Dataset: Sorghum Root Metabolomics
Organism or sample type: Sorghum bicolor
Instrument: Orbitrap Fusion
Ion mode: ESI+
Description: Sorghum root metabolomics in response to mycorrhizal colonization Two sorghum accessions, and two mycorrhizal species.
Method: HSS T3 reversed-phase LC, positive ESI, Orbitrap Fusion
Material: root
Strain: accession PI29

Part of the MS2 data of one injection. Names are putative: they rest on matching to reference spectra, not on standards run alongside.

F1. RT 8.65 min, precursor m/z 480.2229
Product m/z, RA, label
93.0333, 1035, C6H5O+
106.0412, 659, 
121.0647, 1616, C8H9O+
125.0596, 1105, C7H9O2+
149.0597, 7139, C9H9O2+
151.0753, 454, C9H11O2+
153.0910, 2717, C9H13O2+
163.0390, 474, C9H7O3+
167.0703, 503, C9H11O3+
177.0546, 7539, C10H9O3+
181.0858, 6313, C10H13O3+
191.0702, 584, C11H11O3+
209.0807, 10000, C11H13O4+
210.0886, 398, 
Best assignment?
C24H34NO9+; most likely C24H30O9 as [M+NH4]+. No structure assigned. Estimated probability 0.97.

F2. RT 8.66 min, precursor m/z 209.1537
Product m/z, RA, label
81.0695, 1827, C6H9+ (C7H12O2 lost)
93.0695, 2847, C7H9+ (C6H12O2 lost)
95.0852, 1765, C7H11+ (C6H10O2 lost)
105.0695, 2065, C8H9+ (C5H12O2 lost)
107.0852, 5151, C8H11+ (C5H10O2 lost)
109.0645, 1448, C7H9O+ (C6H12O lost)
109.1008, 1670, C8H13+ (C5H8O2 lost)
121.1009, 3535, C9H13+ (C4H8O2 lost)
123.0801, 1820, C8H11O+ (C5H10O lost)
131.0853, 1493, C10H11+ (C3H10O2 lost)
133.1009, 2260, C10H13+ (C3H8O2 lost)
149.0960, 10000, C10H13O+ (C3H8O lost)
149.1323, 1464, C11H17+ (C2H4O2 lost)
151.1117, 4128, C10H15O+ (C3H6O lost)
Which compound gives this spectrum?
The ion is C13H21O2+. Estimated probability 1.00.

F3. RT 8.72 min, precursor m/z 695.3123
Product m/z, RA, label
85.0280, 1552, C4H5O2+
103.0385, 1736, C4H7O3+
109.0279, 2224, C6H5O2+
121.1007, 905, C9H13+
127.0385, 10000, C6H7O3+
145.0491, 2830, C6H9O4+
149.0957, 2976, C10H13O+
163.1478, 1624, C12H19+
173.1321, 1655, C13H17+
187.0598, 1719, C8H11O5+
191.1427, 4341, C13H19O+
209.1533, 3923, C13H21O2+
253.0703, 1076, C12H13O6+
271.0811, 1970, C12H15O7+
Annotation?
C31H51O17+; most likely C31H50O17 as [M+H]+. No structure assigned. Estimated probability 0.95.

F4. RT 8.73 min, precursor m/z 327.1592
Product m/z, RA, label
103.0540, 748, C8H7+
105.0694, 453, C8H9+
109.0648, 442, C7H9O+
121.0643, 666, C8H9O+
131.0489, 2405, C9H7O+ (C11H16O3 lost)
133.0644, 2827, C9H9O+ (C11H14O3 lost)
135.0800, 1281, C9H11O+ (C11H12O3 lost)
137.0593, 10000, C8H9O2+ (C12H14O2 lost)
145.0644, 903, C10H9O+ (C10H14O3 lost)
151.0749, 1302, C9H11O2+ (C11H12O2 lost)
163.0750, 5293, C10H11O2+ (C10H12O2 lost)
175.0751, 770, C11H11O2+ (C9H12O2 lost)
235.1112, 688, C17H15O+ (C3H8O3 lost)
263.1061, 607, C18H15O2+ (C2H8O2 lost)
Annotation?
The ion is C20H23O4+. Estimated probability 1.00.
Chance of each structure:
- 30% Secoisolariciresinol, COc1cc(CC(CO)C(CO)Cc2ccc(O)c(OC)c2)ccc1O as [M+H-2H2O]+
- 3% COc1ccc2c(c1)CC(C1COc3ccc(OC)cc3C1)CO2 as [M+H]+
- 67% none of these

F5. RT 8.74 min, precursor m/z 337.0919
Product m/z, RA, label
85.0280, 2406, C4H5O2+
101.0229, 420, C4H5O3+
103.0383, 1164, C4H7O3+
105.0331, 10000, C7H5O+
113.0225, 438, C5H5O3+
123.0440, 872, C7H7O2+
141.0177, 550, C6H5O4+ (C10H12O4 lost)
159.0271, 493, 
Best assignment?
Tentative composition C16H17O8+. Estimated probability 0.85.

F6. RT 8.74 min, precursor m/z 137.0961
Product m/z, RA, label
81.0695, 1675, C6H9+ (C3H4O lost)
91.0538, 3911, C7H7+ (C2H6O lost)
93.0695, 501, C7H9+ (C2H4O lost)
94.0409, 1035, C6H6O+•
95.0487, 2072, C6H7O+ (C3H6 lost)
107.0487, 5850, C7H7O+ (C2H6 lost)
108.0565, 462, 
109.0644, 2883, C7H9O+ (C2H4 lost)
109.1007, 1477, C8H13+ (CO lost)
119.0851, 1033, C9H11+ (H2O lost)
121.0644, 1273, C8H9O+ (CH4 lost)
122.0722, 10000, C8H10O+•
135.0800, 476, 
137.0958, 1517, precursor
Which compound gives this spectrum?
The ion is C9H13O+. Possibly formed in the source. Estimated probability 1.00.

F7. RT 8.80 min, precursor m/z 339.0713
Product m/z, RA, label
145.0280, 364, 
153.0180, 979, C7H5O4+ (C8H10O5 lost)
177.0541, 1377, C10H9O3+ (C5H6O6 lost)
185.9567, 325, 
205.0492, 4187, C11H9O4+ (C4H6O5 lost)
229.0493, 448, C13H9O4+ (C2H6O5 lost)
231.0642, 635, C13H11O4+ (C2H4O5 lost)
233.0446, 637, C12H9O5+ (C3H6O4 lost)
247.0593, 432, C13H11O5+ (C2H4O4 lost)
249.0392, 10000, C12H9O6+ (C3H6O3 lost)
249.0753, 3389, C13H13O5+ (C2H2O4 lost)
293.0671, 1554, 
295.0841, 461, 
321.0633, 499, 
What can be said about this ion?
C15H15O9+; most likely C15H14O9 as [M+H]+. No structure assigned. Estimated probability 0.98.

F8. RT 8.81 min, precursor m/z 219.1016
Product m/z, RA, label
128.0618, 856, 
129.0695, 4338, C10H9+ (C3H6O3 lost)
131.0853, 3286, C10H11+ (C3H4O3 lost)
141.0696, 3735, C11H9+ (C2H6O3 lost)
157.0647, 1711, C11H9O+ (C2H6O2 lost)
158.0724, 2825, C11H10O+•
159.0802, 1121, C11H11O+ (C2H4O2 lost)
169.0647, 1294, C12H9O+ (CH6O2 lost)
173.0598, 786, C11H9O2+ (C2H6O lost)
174.0675, 10000, C11H10O2+•
175.0753, 839, C11H11O2+ (C2H4O lost)
186.0676, 2834, C12H10O2+•
189.0910, 3179, C12H13O2+ (CH2O lost)
201.0910, 1981, C13H13O2+ (H2O lost)
Identity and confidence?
The ion is C13H15O3+. Possibly formed in the source. Estimated probability 1.00.

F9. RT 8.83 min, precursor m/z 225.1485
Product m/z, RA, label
95.0851, 3037, C7H11+ (C6H10O3 lost)
105.0694, 3364, C8H9+ (C5H12O3 lost)
107.0851, 2368, C8H11+ (C5H10O3 lost)
119.0851, 3691, C9H11+ (C4H10O3 lost)
121.1007, 2394, C9H13+ (C4H8O3 lost)
123.0800, 6152, C8H11O+ (C5H10O2 lost)
147.1165, 2323, C11H15+ (C2H6O3 lost)
149.0958, 10000, C10H13O+ (C3H8O2 lost)
151.0750, 2649, C9H11O2+ (C4H10O lost)
156.0931, 1947, C12H12+•
161.1321, 3472, C12H17+ (CH2O2 + H2O lost)
171.1163, 2076, C13H15+ (3 H2O lost)
174.1038, 2201, C12H14O+•
189.1271, 5601, C13H17O+ (2 H2O lost)
Annotation?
C13H21O3+; most likely C13H20O3 as [M+H]+. No structure assigned. Estimated probability 0.96.

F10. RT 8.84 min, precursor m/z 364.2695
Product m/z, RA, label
81.0695, 2910, C6H9+
84.0440, 6719, C4H6NO+
86.0597, 3167, C4H8NO+
95.0851, 5405, C7H11+
107.0851, 2015, C8H11+
109.1007, 5474, C8H13+
121.1007, 4495, C9H13+
133.1008, 2328, C10H13+
135.1164, 3708, C10H15+
246.2209, 2688, C17H28N+ (CH10O6 lost)
264.2319, 4741, C17H30NO+ (CH8O5 lost)
274.2162, 7017, C18H28NO+ (H10O5 lost)
292.2267, 10000, C18H30NO2+ (H8O4 lost)
310.2373, 3271, C18H32NO3+ (3 H2O lost)
What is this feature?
C18H38NO6+; most likely C18H37NO6 as [M+H]+. No structure assigned. Estimated probability 0.98.
Chance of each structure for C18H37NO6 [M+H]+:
- 23% OCCCC(O)CCCCCCCCC(O)C1NC(CO)C(O)C1O
- 6% OCCCCC(O)CCCCCCCC(O)C1NC(CO)C(O)C1O (in silico)
- 4% OCCCC(O)C(O)CCCCCCCCC1NC(CO)C(O)C1O
- 67% none of these

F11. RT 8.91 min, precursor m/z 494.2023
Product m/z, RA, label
121.0647, 515, C8H9O+
149.0596, 1953, C9H9O2+
153.0910, 684, C9H13O2+
163.0388, 806, C9H7O3+
167.0703, 553, C9H11O3+
177.0545, 2500, C10H9O3+
181.0858, 1892, C10H13O3+
182.0937, 898, 
191.0702, 645, C11H11O3+
192.0779, 1046, C11H12O3+•
195.0651, 749, C10H11O4+
209.0807, 2837, C11H13O4+
210.0896, 1132, 
223.0600, 10000, C11H11O5+
Which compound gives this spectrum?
C24H32NO10+; most likely C24H28O10 as [M+NH4]+. No structure assigned. Estimated probability 0.99.
Chance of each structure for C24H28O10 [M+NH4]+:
- 8% COc1cc(C(=O)C(COC(C)=O)Oc2c(OC)cc(C)cc2OC)cc(OC)c1OC(C)=O
- 4% COc1cc(C(OC(C)=O)C(C)Oc2c(OC)cc(C=CC(=O)O)cc2OC)cc(OC)c1O (in silico)
- 88% none of these

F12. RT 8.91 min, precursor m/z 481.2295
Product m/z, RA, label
86.0961, 646, C5H12N+
87.0551, 193, 
104.0529, 120, 
116.0707, 138, 
120.0804, 10000, C8H10N+
128.1064, 229, 
151.0387, 396, 
173.1284, 6841, C8H17N2O2+
193.0501, 134, 
195.0292, 161, 
201.1234, 955, C9H17N2O3+
207.1129, 612, C11H15N2O2+
233.1648, 241, 
281.1136, 1160, 
Which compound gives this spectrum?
C22H33N4O8+; most likely C22H32N4O8 as [M+H]+. No structure assigned. Estimated probability 1.00.
Chance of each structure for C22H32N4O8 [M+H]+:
- 15% CC(C)CC(NC(=O)C(N)CO)C(=O)NC(Cc1ccccc1)C(=O)NC(CC(=O)O)C(=O)O (in silico)
- 6% CCC(C)C(NC(=O)C(N)CO)C(=O)NC(Cc1ccccc1)C(=O)NC(CC(=O)O)C(=O)O (in silico)
- 79% none of these

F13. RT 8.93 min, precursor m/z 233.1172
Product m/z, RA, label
105.0694, 991, C8H9+ (C6H8O3 lost)
117.0695, 1382, C9H9+ (C5H8O3 lost)
119.0851, 2117, C9H11+ (C5H6O3 lost)
129.0695, 1348, C10H9+ (C4H8O3 lost)
131.0852, 1594, C10H11+ (C4H6O3 lost)
144.0932, 1635, C11H12+•
145.0646, 1709, C10H9O+ (C4H8O2 lost)
145.1008, 10000, C11H13+ (C3H4O3 lost)
154.0773, 1061, C12H10+•
159.0803, 1064, C11H11O+ (C3H6O2 lost)
159.1167, 1871, C12H15+ (C2H2O3 lost)
169.1006, 1091, C13H13+ (CH2O2 + H2O lost)
172.0880, 2019, C12H12O+•
187.1114, 7163, C13H15O+ (CH2O2 lost)
Best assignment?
C14H17O3+; most likely C14H16O3 as [M+H]+. No structure assigned. Estimated probability 0.92.

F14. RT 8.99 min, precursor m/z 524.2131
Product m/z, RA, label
93.0330, 506, C6H5O+
106.0413, 476, 
121.0645, 1089, C8H9O+
125.0595, 859, C7H9O2+
149.0594, 5562, C9H9O2+
153.0905, 1974, C9H13O2+
157.1053, 405, 
177.0542, 5864, C10H9O3+
181.0856, 5747, C10H13O3+
209.0804, 10000, C11H13O4+
273.1233, 1293, 
What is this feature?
The ion is C25H34NO11+. Estimated probability 0.99.

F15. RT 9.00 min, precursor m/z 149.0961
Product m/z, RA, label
91.0538, 5366, C7H7+ (C3H6O lost)
93.0694, 5791, C7H9+ (C3H4O lost)
95.0487, 3240, C6H7O+ (C4H6 lost)
103.0537, 2142, C8H7+ (C2H6O lost)
105.0442, 701, 
105.0694, 8018, C8H9+ (C2H4O lost)
106.0772, 1653, C8H10+•
115.0538, 447, C9H7+ (CH6O lost)
116.0616, 939, C9H8+•
119.0850, 1295, C9H11+ (CH2O lost)
121.1007, 3552, C9H13+ (CO lost)
123.0801, 854, C8H11O+ (C2H2 lost)
134.0722, 458, 
149.0957, 10000, precursor
What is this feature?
The ion is C10H13O+. Estimated probability 1.00.

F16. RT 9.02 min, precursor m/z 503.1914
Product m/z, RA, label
137.0592, 10000, C8H9O2+
161.0594, 2168, C10H9O2+
175.0749, 4165, C11H11O2+
187.0750, 1886, C12H11O2+
199.0750, 1647, C13H11O2+
219.0800, 1111, C16H11O+
247.0753, 1169, C17H11O2+
251.1065, 4709, C17H15O2+
263.1063, 1049, C18H15O2+
279.1016, 3455, C18H15O3+
291.1015, 2620, C19H15O3+
292.1093, 1019, C19H16O3+•
311.1278, 2451, 
323.1277, 1055, C20H19O4+ (C6H12O6 lost)
Best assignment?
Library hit: Dehydrodiconiferyl alcohol 4-O-beta-D-glucopyranoside; C26H32O11; [M+H-H2O]+; COc1cc(C2Oc3c(OC)cc(C=CCO)cc3C2CO)ccc1OC1OC(CO)C(O)C(O)C1O. Regioisomers cannot be ruled out by MS2.

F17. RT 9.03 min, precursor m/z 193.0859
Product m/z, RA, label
91.0538, 7681, C7H7+ (C4H6O3 lost)
93.0695, 1829, C7H9+ (C4H4O3 lost)
95.0487, 3599, C6H7O+ (C5H6O2 lost)
95.0851, 1199, C7H11+ (C4H2O3 lost)
105.0695, 1790, C8H9+ (C3H4O3 lost)
107.0850, 1195, C8H11+ (C3H2O3 lost)
109.1007, 1285, C8H13+ (C3O3 lost)
119.0850, 1346, C9H11+ (C2H2O3 lost)
121.0644, 10000, C8H9O+ (C3H4O2 lost)
123.0800, 1076, C8H11O+ (C3H2O2 lost)
133.0644, 762, C9H9O+ (C2H4O2 lost)
133.1008, 1658, 
135.1164, 1249, 
149.0594, 5420, C9H9O2+ (C2H4O lost)
Annotation?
The ion is C11H13O3+. Estimated probability 1.00.

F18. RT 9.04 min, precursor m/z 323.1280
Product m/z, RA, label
137.0594, 3235, C8H9O2+ (C12H10O2 lost)
161.0593, 7080, C10H9O2+ (C10H10O2 lost)
199.0756, 1757, C13H11O2+ (C7H8O2 lost)
203.0852, 3469, C16H11+ (C4H8O4 lost)
231.0801, 10000, C17H11O+ (C3H8O3 lost)
248.0831, 5273, C17H12O2+•
259.0751, 7695, C18H11O2+ (C2H8O2 lost)
260.0832, 5400, C18H12O2+•
263.1065, 5903, C18H15O2+ (C2H4O2 lost)
276.0782, 5425, 
291.1015, 7441, C19H15O3+ (CH4O lost)
293.0803, 1703, C18H13O4+ (C2H6 lost)
308.1037, 1652, C19H16O4+•
323.1275, 1638, precursor
Identity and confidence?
The ion is C20H19O4+. Estimated probability 1.00.

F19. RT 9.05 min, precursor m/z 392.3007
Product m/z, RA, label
81.0695, 444, C6H9+
86.0599, 710, C4H8NO+
86.0959, 940, C5H12N+
88.0752, 10000, C4H10NO+
95.0852, 669, C7H11+
109.1009, 421, C8H13+
276.2314, 374, 
294.2413, 516, C18H32NO2+ (C2H10O4 lost)
312.2517, 591, C18H34NO3+ (C2H8O3 lost)
320.2595, 438, 
338.2682, 645, C20H36NO3+ (3 H2O lost)
356.2802, 1114, 
374.2909, 1096, 
392.3007, 854, precursor
What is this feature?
C20H42NO6+; most likely C20H41NO6 as [M+H]+. No structure assigned. Estimated probability 0.87.

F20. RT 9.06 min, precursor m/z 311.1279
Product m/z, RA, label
107.0486, 871, C7H7O+
137.0593, 5708, C8H9O2+ (C11H10O2 lost)
187.0751, 1281, C12H11O2+ (C7H8O2 lost)
191.0852, 4519, C15H11+ (C4H8O4 lost)
218.0724, 973, 
219.0802, 8838, C16H11O+ (C3H8O3 lost)
236.0828, 1968, C16H12O2+•
247.0751, 3252, C17H11O2+ (C2H8O2 lost)
251.1066, 10000, C17H15O2+ (C2H4O2 lost)
264.0780, 1725, C17H12O3+•
279.1017, 1946, 
281.0809, 1884, 
296.1042, 1775, C18H16O4+•
311.1277, 901, precursor
Which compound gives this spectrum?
The ion is C19H19O4+. Estimated probability 1.00.

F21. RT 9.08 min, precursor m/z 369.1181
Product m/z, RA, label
85.0280, 2164, C4H5O2+
91.0538, 10000, C7H7+
95.0119, 356, 
97.0283, 352, 
99.0070, 342, 
113.0228, 1659, C5H5O3+
131.0333, 1095, C5H7O4+
141.0176, 1785, C6H5O4+
147.0438, 595, C9H7O2+
175.0385, 1494, C10H7O3+ (C7H14O6 lost)
177.0547, 726, C10H9O3+ (C7H12O6 lost)
193.0855, 1815, C11H13O3+ (C6H8O6 lost)
207.0649, 1281, C11H11O4+ (C6H10O5 lost)
360.6629, 330, 
What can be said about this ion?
The ion is C17H21O9+. Estimated probability 0.96.

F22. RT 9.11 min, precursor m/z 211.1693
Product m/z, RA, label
81.0695, 2488, C6H9+ (C7H14O2 lost)
93.0696, 1359, C7H9+ (C6H14O2 lost)
95.0852, 3706, C7H11+ (C6H12O2 lost)
107.0852, 3320, C8H11+ (C5H12O2 lost)
109.0645, 1412, C7H9O+ (C6H14O lost)
109.1009, 10000, C8H13+ (C5H10O2 lost)
119.0853, 2268, 
121.1009, 1240, C9H13+ (C4H10O2 lost)
123.0802, 1807, C8H11O+ (C5H12O lost)
123.1166, 1247, C9H15+ (C4H8O2 lost)
133.1010, 2339, C10H13+ (C3H10O2 lost)
135.1167, 4385, C10H15+ (C3H8O2 lost)
137.0960, 1503, C9H13O+ (C4H10O lost)
151.1117, 1785, C10H15O+ (C3H8O lost)
Identity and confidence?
The ion is C13H23O2+. Estimated probability 1.00.

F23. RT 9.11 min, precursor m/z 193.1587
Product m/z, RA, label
81.0695, 4458, C6H9+ (C7H12O lost)
83.0488, 3101, C5H7O+ (C8H14 lost)
91.0538, 6274, C7H7+ (C6H14O lost)
93.0695, 3569, C7H9+ (C6H12O lost)
95.0851, 7876, C7H11+ (C6H10O lost)
105.0695, 5107, C8H9+ (C5H12O lost)
107.0851, 7344, C8H11+ (C5H10O lost)
109.1007, 10000, C8H13+ (C5H8O lost)
119.0851, 8979, C9H11+ (C4H10O lost)
121.1007, 4204, C9H13+ (C4H8O lost)
123.0800, 8213, C8H11O+ (C5H10 lost)
133.1008, 8271, C10H13+ (C3H8O lost)
135.1164, 7080, C10H15+ (C3H6O lost)
137.0957, 4351, C9H13O+ (C4H8 lost)
What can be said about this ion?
The ion is C13H21O+. Estimated probability 1.00.

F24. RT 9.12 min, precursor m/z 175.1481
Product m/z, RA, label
81.0695, 1133, C6H9+ (C7H10 lost)
91.0538, 1531, C7H7+ (C6H12 lost)
93.0694, 593, C7H9+ (C6H10 lost)
95.0850, 704, C7H11+ (C6H8 lost)
105.0694, 4546, C8H9+ (C5H10 lost)
107.0850, 893, C8H11+ (C5H8 lost)
117.0694, 871, C9H9+ (C4H10 lost)
119.0851, 8237, C9H11+ (C4H8 lost)
131.0851, 1462, C10H11+ (C3H8 lost)
133.1007, 10000, C10H13+ (C3H6 lost)
145.1008, 2170, C11H13+ (C2H6 lost)
147.1165, 1423, C11H15+ (C2H4 lost)
160.1242, 847, 
175.1478, 1826, precursor
Which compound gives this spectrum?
The ion is C13H19+. Estimated probability 1.00.

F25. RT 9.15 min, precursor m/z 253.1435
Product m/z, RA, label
105.0698, 632, C8H9+ (C6H12O4 lost)
119.0854, 2844, C9H11+ (C5H10O4 lost)
133.0647, 999, C9H9O+ (C5H12O3 lost)
133.1012, 657, C10H13+ (C4H8O4 lost)
145.1012, 1267, C11H13+ (C3H8O4 lost)
147.1168, 902, C11H15+ (C3H6O4 lost)
159.1168, 435, C12H15+ (C2H6O4 lost)
163.1118, 10000, C11H15O+ (C3H6O3 lost)
171.1168, 568, C13H15+ (CH6O4 lost)
177.1274, 1062, C12H17O+ (C2H4O3 lost)
189.1274, 1396, C13H17O+ (CH2O2 + H2O lost)
191.1430, 509, C13H19O+ (CH2O3 lost)
205.1224, 972, C13H17O2+ (CH4O2 lost)
235.1329, 446, C14H19O3+ (H2O lost)
Annotation?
C14H21O4+; most likely C14H20O4 as [M+H]+. No structure assigned. Estimated probability 0.96.

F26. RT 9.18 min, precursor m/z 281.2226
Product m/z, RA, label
81.0695, 656, C6H9+
123.1165, 6997, C9H15+ (C7H14N2O2 lost)
142.0659, 227, 
142.0861, 738, C7H12NO2+ (C9H17N lost)
152.1954, 278, 
165.8921, 282, 
180.1386, 527, C11H18NO+ (C5H11NO lost)
204.0797, 302, 
208.1331, 10000, C12H18NO2+ (C4H11N lost)
281.2230, 1593, precursor
Annotation?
C16H29N2O2+; most likely C16H28N2O2 as [M+H]+. No structure assigned. Estimated probability 0.97.
Chance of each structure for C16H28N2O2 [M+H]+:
- 23% CC(C)C1CC(=O)N(C2CC(C)(C)NC(C)(C)C2)C1=O
- 8% CCCC1CC(=O)N(C2CC(C)(C)NC(C)(C)C2)C1=O
- 69% none of these

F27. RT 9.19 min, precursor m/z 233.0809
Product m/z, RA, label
128.0618, 1586, C10H8+•
129.0695, 5747, C10H9+ (C3H4O4 lost)
145.0645, 1273, C10H9O+ (C3H4O3 lost)
146.0723, 1027, C10H10O+•
155.0488, 1835, C11H7O+ (C2H6O3 lost)
157.0646, 1202, C11H9O+ (C2H4O3 lost)
158.0724, 1587, C11H10O+•
160.0518, 1156, C10H8O2+•
172.0518, 1989, C11H8O2+•
174.0673, 10000, C11H10O2+•
175.0751, 2269, C11H11O2+ (C2H2O2 lost)
187.0752, 7100, C12H11O2+ (CH2O2 lost)
189.0909, 1295, C12H13O2+ (CO2 lost)
215.0704, 1270, C13H11O3+ (H2O lost)
Identity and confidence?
C13H13O4+; most likely C13H12O4 as [M+H]+. No structure assigned. Estimated probability 0.75.

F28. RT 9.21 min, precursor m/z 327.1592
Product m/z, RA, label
103.0538, 813, C8H7+
105.0694, 508, C8H9+
121.0645, 446, C8H9O+
131.0489, 2571, C9H7O+ (C11H16O3 lost)
133.0645, 3015, C9H9O+ (C11H14O3 lost)
135.0802, 1589, C9H11O+ (C11H12O3 lost)
137.0595, 10000, C8H9O2+ (C12H14O2 lost)
145.0646, 789, C10H9O+ (C10H14O3 lost)
151.0751, 1368, C9H11O2+ (C11H12O2 lost)
163.0753, 5366, C10H11O2+ (C10H12O2 lost)
175.0389, 402, C10H7O3+ (C10H16O lost)
175.0755, 480, C11H11O2+ (C9H12O2 lost)
235.1116, 657, C17H15O+ (C3H8O3 lost)
263.1068, 355, 
Which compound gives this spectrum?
The ion is C20H23O4+. Estimated probability 1.00.
Chance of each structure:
- 30% Secoisolariciresinol, COc1cc(CC(CO)C(CO)Cc2ccc(O)c(OC)c2)ccc1O as [M+H-2H2O]+
- 3% COc1ccc2c(c1)CC(C1COc3ccc(OC)cc3C1)CO2 as [M+H]+
- 67% none of these

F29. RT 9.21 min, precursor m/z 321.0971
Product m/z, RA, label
91.0538, 10000, C7H7+
117.0694, 2874, C9H9+
128.0615, 786, 
129.0693, 2201, C10H9+ (C6H8O7 lost)
143.0851, 1238, C11H11+ (C5H6O7 lost)
145.0642, 1729, C10H9O+ (C6H8O6 lost)
153.0696, 750, C12H9+ (C4H8O7 lost)
171.0802, 1169, C12H11O+ (C4H6O6 lost)
173.0592, 1003, C11H9O2+ (C5H8O5 lost)
175.0752, 930, C11H11O2+ (C5H6O5 lost)
181.0645, 862, C13H9O+ (C3H8O6 lost)
199.0750, 1100, C13H11O2+ (C3H6O5 lost)
215.1064, 5293, C14H15O2+ (C2H2O5 lost)
216.0774, 678, 
Identity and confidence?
Tentative composition C16H17O7+. Estimated probability 0.52.

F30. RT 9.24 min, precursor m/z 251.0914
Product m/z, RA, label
129.0694, 4053, C10H9+ (C3H6O5 lost)
131.0851, 839, C10H11+ (C3H4O5 lost)
155.0488, 1925, C11H7O+ (C2H8O4 lost)
157.0647, 1307, C11H9O+ (C2H6O4 lost)
158.0722, 1274, C11H10O+•
160.0515, 1147, C10H8O2+•
172.0519, 1244, C11H8O2+•
173.0593, 869, C11H9O2+ (C2H6O3 lost)
174.0672, 10000, C11H10O2+•
175.0750, 3970, C11H11O2+ (C2H4O3 lost)
187.0751, 8213, C12H11O2+ (CH2O2 + H2O lost)
189.0908, 3228, C12H13O2+ (CH2O3 lost)
205.0491, 1592, C11H9O4+ (C2H6O lost)
215.0701, 2927, C13H11O3+ (2 H2O lost)
Identity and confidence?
C13H15O5+; most likely C13H14O5 as [M+H]+. No structure assigned. Estimated probability 0.98.

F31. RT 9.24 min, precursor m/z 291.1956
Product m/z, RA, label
81.0698, 784, C6H9+
95.0849, 1536, C7H11+ (C11H16O3 lost)
107.0853, 851, C8H11+ (C10H16O3 lost)
109.1007, 4165, C8H13+ (C10H14O3 lost)
119.0852, 1128, C9H11+ (C9H16O3 lost)
131.0855, 1244, C10H11+ (C8H16O3 lost)
137.0957, 4702, C9H13O+ (C9H14O2 lost)
139.0386, 10000, C7H7O3+ (C11H20 lost)
145.1011, 846, C11H13+ (C7H14O3 lost)
165.0547, 1179, C9H9O3+ (C9H18 lost)
171.1169, 829, C13H15+ (C5H12O3 lost)
173.1322, 853, C13H17+ (C5H10O3 lost)
189.0902, 850, C12H13O2+ (C6H14O lost)
215.1428, 1396, C15H19O+ (C3H8O2 lost)
What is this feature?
The ion is C18H27O3+. Estimated probability 0.99.

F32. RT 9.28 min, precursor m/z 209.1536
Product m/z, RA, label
81.0695, 2551, C6H9+ (C7H12O2 lost)
93.0695, 4197, C7H9+ (C6H12O2 lost)
95.0851, 2383, C7H11+ (C6H10O2 lost)
105.0695, 2910, C8H9+ (C5H12O2 lost)
107.0851, 7378, C8H11+ (C5H10O2 lost)
109.0643, 2465, C7H9O+ (C6H12O lost)
109.1007, 2593, C8H13+ (C5H8O2 lost)
121.1007, 5083, C9H13+ (C4H8O2 lost)
123.0799, 2443, C8H11O+ (C5H10O lost)
131.0851, 2385, C10H11+ (C3H10O2 lost)
133.1007, 2961, C10H13+ (C3H8O2 lost)
135.0801, 2188, C9H11O+ (C4H10O lost)
149.0958, 10000, C10H13O+ (C3H8O lost)
151.1114, 4653, C10H15O+ (C3H6O lost)
Identity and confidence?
The ion is C13H21O2+. Estimated probability 1.00.

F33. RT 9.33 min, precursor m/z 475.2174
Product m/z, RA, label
99.0800, 1632, C6H11O+
107.0851, 2732, C8H11+
121.0643, 1700, C8H9O+
121.1007, 2827, C9H13+
123.0800, 1992, C8H11O+
133.1007, 2036, C10H13+
135.0800, 1866, C9H11O+
149.0957, 10000, C10H13O+
149.1320, 3071, C11H17+
151.1114, 3369, C10H15O+
163.1477, 4856, C12H19+
173.1321, 5132, C13H17+
191.1427, 9507, C13H19O+
209.1533, 6865, C13H21O2+
Best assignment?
The ion is C22H35O11+. Estimated probability 1.00.
